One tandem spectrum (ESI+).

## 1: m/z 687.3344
+++ >30% at m/z 229.1356; 428.2071.
++ 10-30% at m/z 70.0255; 120.0495; 212.0822; 217.0616 [C11H9N2O3+]; 230.1387; 331.1497; 440.2439; 534.2175; 685.3683.
+ <10% at m/z 167.0563 [C6H7N4O2+]; 183.1252 [C5H16FN4O2+]; 226.0991; 244.1110; 269.0909; 288.1044; 323.1595 [C22H21F2+]; 429.2096; 485.2343; 673.3449; 682.3505.
-> Formula only (level 4): C35H40F2N10O3, [M+H]+. RT = 193 s

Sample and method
Source: Paenibacillus
Mass spectrometer: impact HD
Medium: BHI
Time: 48 h
Material: bacterial culture extract
Project: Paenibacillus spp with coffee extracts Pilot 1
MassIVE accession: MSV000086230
